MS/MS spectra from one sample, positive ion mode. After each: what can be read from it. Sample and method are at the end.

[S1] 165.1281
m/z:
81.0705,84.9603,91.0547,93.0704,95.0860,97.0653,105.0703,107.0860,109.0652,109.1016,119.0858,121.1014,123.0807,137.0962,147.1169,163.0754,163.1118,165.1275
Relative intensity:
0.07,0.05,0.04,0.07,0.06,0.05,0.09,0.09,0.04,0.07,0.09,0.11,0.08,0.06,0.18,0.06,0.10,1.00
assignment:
C6H9+ loss of C5H8O,-,C7H7+ loss of C4H10O,C7H9+ loss of C4H8O,C7H11+ loss of C4H6O,C6H9O+ loss of C5H8,C8H9+ loss of C3H8O,C8H11+ loss of C3H6O,C7H9O+ loss of C4H8,C8H13+ loss of C3H4O,C9H11+ loss of C2H6O,C9H13+ loss of C2H4O,C8H11O+ loss of C3H6,C9H13O+ loss of C2H4,C11H15+ loss of H2O,-,-,C11H17O+ (precursor)
Result: Composition C11H17O+; not identified further. Elutes at 8.2 min.

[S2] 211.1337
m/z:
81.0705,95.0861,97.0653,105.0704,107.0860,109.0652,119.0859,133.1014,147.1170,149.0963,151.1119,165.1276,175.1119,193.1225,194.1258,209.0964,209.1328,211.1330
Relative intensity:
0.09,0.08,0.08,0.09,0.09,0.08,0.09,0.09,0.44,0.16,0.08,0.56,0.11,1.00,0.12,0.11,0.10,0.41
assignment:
C6H9+,C7H11+,C6H9O+,C8H9+,C8H11+,C7H9O+,C9H11+ loss of C3H8O3,C10H13+ loss of C2H6O3,C11H15+ loss of CH2O2 + H2O,C10H13O+ loss of C2H6O2,C10H15O+ loss of C2H4O2,C11H17O+ loss of CH2O2,C12H15O+ loss of 2 H2O,C12H17O2+ loss of H2O,-,-,-,C12H19O3+ (precursor)
Result: Composition C12H19O3+; not identified further. Elutes at 8.2 min.

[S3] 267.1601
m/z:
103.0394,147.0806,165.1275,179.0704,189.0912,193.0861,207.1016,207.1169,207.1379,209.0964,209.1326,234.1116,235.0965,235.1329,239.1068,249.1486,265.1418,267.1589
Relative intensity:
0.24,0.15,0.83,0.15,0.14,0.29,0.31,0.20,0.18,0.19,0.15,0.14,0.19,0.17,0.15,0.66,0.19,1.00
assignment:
C4H7O3+,C10H11O+,C11H17O+,C10H11O3+ loss of C5H12O,C12H13O2+ loss of C3H10O2,C11H13O3+ loss of C4H10O,C12H15O3+ loss of C3H8O,-,C13H19O2+ loss of C2H4O2,-,-,-,-,C14H19O3+ loss of CH4O,-,C15H21O3+ loss of H2O,-,C15H23O4+ (precursor)
Result: Composition C15H23O4+; not identified further. Elutes at 8.2 min.

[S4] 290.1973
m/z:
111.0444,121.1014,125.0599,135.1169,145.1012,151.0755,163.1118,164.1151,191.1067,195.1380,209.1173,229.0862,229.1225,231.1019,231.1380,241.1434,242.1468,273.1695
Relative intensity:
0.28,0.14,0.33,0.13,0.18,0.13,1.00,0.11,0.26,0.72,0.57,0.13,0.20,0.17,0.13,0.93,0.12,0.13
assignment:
C6H7O2+,C9H13+,C7H9O2+,C10H15+,C11H13+,C9H11O2+,C11H15O+,-,C12H15O2+ loss of C2H13NO3,C12H19O2+ loss of C2H9NO3,C12H17O3+ loss of C2H11NO2,-,-,-,-,C13H21O4+ loss of CH7NO,-,C14H25O5+ loss of NH3
Result: Ion C14H28NO5+, likely [M+NH4]+ of C14H24O5; structure open. Elutes at 8.3 min.

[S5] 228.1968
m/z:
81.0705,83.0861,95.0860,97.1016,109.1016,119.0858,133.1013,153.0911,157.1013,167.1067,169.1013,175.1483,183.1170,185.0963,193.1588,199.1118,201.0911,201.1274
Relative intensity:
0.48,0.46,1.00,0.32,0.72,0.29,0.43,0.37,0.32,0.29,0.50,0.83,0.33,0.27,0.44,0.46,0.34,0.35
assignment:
C6H9+,C6H11+,C7H11+,C7H13+,C8H13+,C9H11+,C10H13+ loss of C3H13NO2,-,-,-,-,C13H19+ loss of 2 H2O + NH3,-,-,C13H21O+ loss of H2O + NH3,-,-,-
Result: Composition C13H26NO2+; not identified further. Elutes at 8.3 min.

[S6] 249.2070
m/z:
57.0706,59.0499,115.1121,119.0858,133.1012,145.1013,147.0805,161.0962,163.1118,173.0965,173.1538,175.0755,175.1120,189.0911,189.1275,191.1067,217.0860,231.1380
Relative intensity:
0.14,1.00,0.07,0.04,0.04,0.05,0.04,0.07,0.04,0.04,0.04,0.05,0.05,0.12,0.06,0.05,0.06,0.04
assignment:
C4H9+,C3H7O+,C7H15O+,C9H11+,-,-,-,-,-,-,C10H21O2+ loss of C3H8O2,-,-,-,-,-,-,-
Result: Ion C13H29O4+, likely [M+H]+ of C13H28O4; structure open. Likely class: Organooxygen compounds. Elutes at 8.3 min.

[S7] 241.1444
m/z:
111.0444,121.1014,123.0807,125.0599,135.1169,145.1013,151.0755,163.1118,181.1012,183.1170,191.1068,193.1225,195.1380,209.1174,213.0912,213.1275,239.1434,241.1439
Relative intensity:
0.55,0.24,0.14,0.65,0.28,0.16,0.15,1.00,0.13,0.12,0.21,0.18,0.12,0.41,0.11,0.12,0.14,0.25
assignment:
C6H7O2+,C9H13+,C8H11O+,C7H9O2+,C10H15+,C11H13+ loss of C2H8O4,C9H11O2+ loss of C4H10O2,C11H15O+ loss of C2H6O3,-,-,C12H15O2+ loss of CH6O2,C12H17O2+ loss of CH4O2,C12H19O2+ loss of CH2O2,C12H17O3+ loss of CH4O,-,-,-,C13H21O4+ (precursor)
Result: Composition C13H21O4+; not identified further. May be an in-source fragment of S4. Elutes at 8.3 min.

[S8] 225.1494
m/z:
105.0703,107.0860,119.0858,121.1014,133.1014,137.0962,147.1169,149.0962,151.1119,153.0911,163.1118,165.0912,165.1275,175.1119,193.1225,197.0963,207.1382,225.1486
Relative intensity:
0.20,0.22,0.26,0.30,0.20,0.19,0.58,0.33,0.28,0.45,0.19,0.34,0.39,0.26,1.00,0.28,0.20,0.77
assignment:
C8H9+,C8H11+,C9H11+,C9H13+,C10H13+ loss of C3H8O3,C9H13O+ loss of C4H8O2,C11H15+ loss of C2H6O3,C10H13O+ loss of C3H8O2,C10H15O+ loss of C3H6O2,C9H13O2+ loss of C4H8O,C11H15O+ loss of C2H6O2,C10H13O2+ loss of C3H8O,C11H17O+ loss of C2H4O2,C12H15O+ loss of CH6O2,C12H17O2+ loss of CH4O,-,C13H19O2+ loss of H2O,C13H21O3+ (precursor)
Result: Composition C13H21O3+; not identified further. Elutes at 8.3 min.

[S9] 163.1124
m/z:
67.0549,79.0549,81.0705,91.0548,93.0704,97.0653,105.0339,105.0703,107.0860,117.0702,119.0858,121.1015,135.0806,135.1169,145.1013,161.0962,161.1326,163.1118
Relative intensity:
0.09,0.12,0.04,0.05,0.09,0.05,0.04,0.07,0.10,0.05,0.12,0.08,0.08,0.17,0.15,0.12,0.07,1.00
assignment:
C5H7+ loss of C6H8O,C6H7+ loss of C5H8O,C6H9+ loss of C5H6O,C7H7+ loss of C4H8O,C7H9+ loss of C4H6O,C6H9O+ loss of C5H6,C7H5O+ loss of C4H10,C8H9+ loss of C3H6O,C8H11+ loss of C3H4O,C9H9+ loss of C2H6O,C9H11+ loss of C2H4O,C9H13+ loss of C2H2O,C9H11O+ loss of C2H4,C10H15+ loss of CO,C11H13+ loss of H2O,-,-,C11H15O+ (precursor)
Result: Composition C11H15O+; not identified further. Co-elutes with S4, which gives this ion as a fragment: possibly formed in the source. Elutes at 8.3 min.

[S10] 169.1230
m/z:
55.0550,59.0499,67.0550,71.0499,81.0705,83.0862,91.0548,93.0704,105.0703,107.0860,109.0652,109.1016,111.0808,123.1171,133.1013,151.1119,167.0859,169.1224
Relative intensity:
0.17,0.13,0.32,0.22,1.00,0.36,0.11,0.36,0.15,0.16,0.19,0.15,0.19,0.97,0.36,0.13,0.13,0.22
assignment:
C4H7+,C3H7O+,C5H7+,C4H7O+ loss of C6H10O,C6H9+ loss of C4H8O2,C6H11+ loss of C4H6O2,C7H7+ loss of C3H10O2,C7H9+ loss of C3H8O2,C8H9+ loss of C2H8O2,C8H11+ loss of C2H6O2,C7H9O+ loss of C3H8O,C8H13+ loss of C2H4O2,C7H11O+ loss of C3H6O,C9H15+ loss of CH2O2,C10H13+ loss of 2 H2O,C10H15O+ loss of H2O,-,C10H17O2+ (precursor)
Result: Composition C10H17O2+; not identified further. Elutes at 8.3 min.

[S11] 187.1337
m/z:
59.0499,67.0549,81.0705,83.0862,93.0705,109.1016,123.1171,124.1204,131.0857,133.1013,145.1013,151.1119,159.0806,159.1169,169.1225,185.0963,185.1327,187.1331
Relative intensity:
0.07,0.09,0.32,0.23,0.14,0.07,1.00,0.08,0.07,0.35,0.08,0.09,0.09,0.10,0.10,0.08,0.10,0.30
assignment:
C3H7O+,C5H7+,C6H9+,C6H11+,C7H9+ loss of C3H10O3,C8H13+ loss of C2H6O3,C9H15+ loss of CH2O2 + H2O,-,-,C10H13+ loss of 3 H2O,-,C10H15O+ loss of 2 H2O,-,-,C10H17O2+ loss of H2O,-,-,C10H19O3+ (precursor)
Result: Composition C10H19O3+; not identified further. Possibly formed in the source. Elutes at 8.3 min.

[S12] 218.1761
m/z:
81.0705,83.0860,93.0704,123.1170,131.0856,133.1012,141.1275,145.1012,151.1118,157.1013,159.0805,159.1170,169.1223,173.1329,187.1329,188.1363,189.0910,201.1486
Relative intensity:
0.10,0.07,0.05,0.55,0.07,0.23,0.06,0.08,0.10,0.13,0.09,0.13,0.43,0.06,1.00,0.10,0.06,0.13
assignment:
C6H9+,C6H11+,C7H9+,C9H15+ loss of C2H9NO3,-,C10H13+ loss of CH11NO3,C9H17O+ loss of C2H7NO2,-,C10H15O+ loss of CH9NO2,-,-,-,C10H17O2+ loss of CH7NO,-,C10H19O3+ loss of CH5N,-,-,C11H21O3+ loss of NH3
Result: Ion C11H24NO3+, likely [M+NH4]+ of C11H20O3; structure open. Elutes at 8.4 min.

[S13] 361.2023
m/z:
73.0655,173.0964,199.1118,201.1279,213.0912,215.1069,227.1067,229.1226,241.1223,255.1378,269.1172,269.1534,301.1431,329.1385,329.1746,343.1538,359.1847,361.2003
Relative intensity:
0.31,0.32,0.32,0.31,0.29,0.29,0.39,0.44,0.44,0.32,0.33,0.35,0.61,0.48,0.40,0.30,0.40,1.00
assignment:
C4H9O+,C12H13O+,C14H15O+,C14H17O+,C14H13O2+,C14H15O2+,C15H15O2+,C15H17O2+,C16H17O2+,C17H19O2+,-,C18H21O2+ loss of C3H8O3,C18H21O4+ loss of C3H8O,-,C20H25O4+ loss of CH4O,-,-,C21H29O5+ (precursor)
Result: Ion C21H29O5+, likely [M+H]+ of C21H28O5; structure open. Elutes at 8.4 min.

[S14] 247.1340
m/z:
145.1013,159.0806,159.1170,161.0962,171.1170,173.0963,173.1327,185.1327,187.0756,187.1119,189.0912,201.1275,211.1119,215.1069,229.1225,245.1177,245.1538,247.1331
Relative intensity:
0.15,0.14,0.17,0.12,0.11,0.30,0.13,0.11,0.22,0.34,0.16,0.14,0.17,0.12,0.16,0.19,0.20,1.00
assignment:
C11H13+,C11H11O+ loss of C4H8O2,C12H15+ loss of C3H4O3,C11H13O+ loss of C4H6O2,C13H15+ loss of C2H4O3,C12H13O+ loss of C3H6O2,C13H17+ loss of C2H2O3,C14H17+ loss of CH2O3,C12H11O2+ loss of C3H8O,C13H15O+ loss of C2H4O2,C12H13O2+ loss of C3H6O,C14H17O+ loss of CH2O2,C15H15O+ loss of 2 H2O,C14H15O2+ loss of CH4O,C15H17O2+ loss of H2O,-,-,C15H19O3+ (precursor)
Result: Composition C15H19O3+; not identified further. Elutes at 8.4 min.

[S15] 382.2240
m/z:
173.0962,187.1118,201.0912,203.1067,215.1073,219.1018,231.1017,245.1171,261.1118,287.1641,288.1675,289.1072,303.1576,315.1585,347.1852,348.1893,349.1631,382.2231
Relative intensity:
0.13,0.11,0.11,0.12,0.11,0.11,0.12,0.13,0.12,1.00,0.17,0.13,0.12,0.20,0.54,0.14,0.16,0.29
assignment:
C12H13O+,C13H15O+,C13H13O2+,C13H15O2+,-,C13H15O3+,-,-,-,C18H23O3+ loss of C2H9NO3,-,-,-,C19H23O4+ loss of CH9NO2,C20H27O5+ loss of H2O + NH3,-,-,C20H32NO6+ (precursor)
Result: Composition C20H32NO6+; not identified further. Elutes at 8.4 min.

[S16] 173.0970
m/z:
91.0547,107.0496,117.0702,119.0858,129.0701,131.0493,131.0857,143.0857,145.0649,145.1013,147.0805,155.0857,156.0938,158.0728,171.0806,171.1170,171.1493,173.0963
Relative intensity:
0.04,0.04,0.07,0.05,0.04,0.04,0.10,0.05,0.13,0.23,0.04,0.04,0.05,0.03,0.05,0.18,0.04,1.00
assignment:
C7H7+ loss of C5H6O,C7H7O+ loss of C5H6,C9H9+ loss of C3H4O,C9H11+ loss of C3H2O,C10H9+ loss of C2H4O,C9H7O+ loss of C3H6,C10H11+ loss of C2H2O,C11H11+ loss of CH2O,C10H9O+ loss of C2H4,C11H13+ loss of CO,C10H11O+ loss of C2H2,C12H11+ loss of H2O,C12H12+•,C11H10O+•,-,-,-,C12H13O+ (precursor)
Result: Composition C12H13O+; not identified further. May be an in-source fragment of S13. Elutes at 8.4 min.

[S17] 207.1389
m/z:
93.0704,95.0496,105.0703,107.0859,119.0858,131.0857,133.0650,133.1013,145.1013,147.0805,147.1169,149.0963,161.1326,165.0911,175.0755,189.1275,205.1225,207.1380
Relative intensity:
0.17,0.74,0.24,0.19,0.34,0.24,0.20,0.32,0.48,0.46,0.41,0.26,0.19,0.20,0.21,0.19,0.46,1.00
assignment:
C7H9+,C6H7O+,C8H9+,C8H11+,C9H11+ loss of C4H8O2,C10H11+ loss of C3H8O2,C9H9O+ loss of C4H10O,C10H13+ loss of C3H6O2,C11H13+ loss of C2H6O2,C10H11O+ loss of C3H8O,C11H15+ loss of C2H4O2,C10H13O+ loss of C3H6O,C12H17+ loss of CH2O2,C10H13O2+ loss of C3H6,-,C13H17O+ loss of H2O,-,C13H19O2+ (precursor)
Result: Composition C13H19O2+; not identified further. Elutes at 8.4 min.

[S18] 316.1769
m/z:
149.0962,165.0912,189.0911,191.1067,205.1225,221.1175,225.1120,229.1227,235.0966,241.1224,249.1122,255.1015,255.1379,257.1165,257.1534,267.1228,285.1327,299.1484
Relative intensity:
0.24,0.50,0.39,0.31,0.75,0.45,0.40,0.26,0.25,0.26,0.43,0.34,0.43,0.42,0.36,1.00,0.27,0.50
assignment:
C10H13O+,C10H13O2+,C12H13O2+,C12H15O2+,C13H17O2+,C13H17O3+ loss of C2H9NO3,C12H17O4+ loss of C3H9NO2,-,C13H15O4+ loss of C2H11NO2,-,C14H17O4+ loss of CH9NO2,-,-,-,-,C14H19O5+ loss of CH7NO,C14H21O6+ loss of CH5N,C15H23O6+ loss of NH3
Result: Ion C15H26NO6+, likely [M+NH4]+ of C15H22O6; structure open. Elutes at 8.4 min.

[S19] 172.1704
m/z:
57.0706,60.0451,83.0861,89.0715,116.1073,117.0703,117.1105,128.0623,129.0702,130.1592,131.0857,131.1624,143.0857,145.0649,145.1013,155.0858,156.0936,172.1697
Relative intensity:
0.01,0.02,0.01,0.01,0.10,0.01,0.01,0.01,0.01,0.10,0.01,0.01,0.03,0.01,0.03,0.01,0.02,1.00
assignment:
C4H9+,C2H6NO+,C6H11+ loss of C4H11NO,-,C6H14NO+ loss of C4H8,-,-,-,-,C8H20N+ loss of C2H2O,-,-,-,-,-,-,-,C10H22NO+ (precursor)
Result: Ion C10H22NO+, likely [M+H]+ of C10H21NO; structure open. Likely class: Carboxylic acids and derivatives. Elutes at 8.5 min.
Structure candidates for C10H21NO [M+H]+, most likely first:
- N,N-Dibutylacetamide, CCCCN(CCCC)C(C)=O: 0.18
- none of these: 0.82

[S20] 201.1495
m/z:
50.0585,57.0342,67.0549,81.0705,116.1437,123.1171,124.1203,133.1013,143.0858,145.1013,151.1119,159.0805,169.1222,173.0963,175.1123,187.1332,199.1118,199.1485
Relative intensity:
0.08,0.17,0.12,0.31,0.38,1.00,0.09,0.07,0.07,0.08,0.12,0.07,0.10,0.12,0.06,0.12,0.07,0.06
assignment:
-,C3H5O+,C5H7+,C6H9+,-,C9H15+ loss of C2H6O3,-,C10H13+ loss of CH8O3,-,-,C10H15O+ loss of CH6O2,-,C10H17O2+ loss of CH4O,-,-,C10H19O3+ loss of CH2,-,-
Result: Ion C11H21O3+, likely [M+H]+ of C11H20O3; structure open. Elutes at 8.5 min.

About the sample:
Listed for the study as a whole: Synechococcus, environmental samples
Mass spectrometer: Q Exactive HF-X
Preparation in this study: Solid-phase extracted (PPL) marine DOM samples; LC-MS/MS on Q Exactive HF-X, positive ionisation, MS2 acquisition.
Run details: method: positive mode, MS2, Q Exactive HF-X
Data set: DOM Interlab-LCMS 2021 - lab 18
Repository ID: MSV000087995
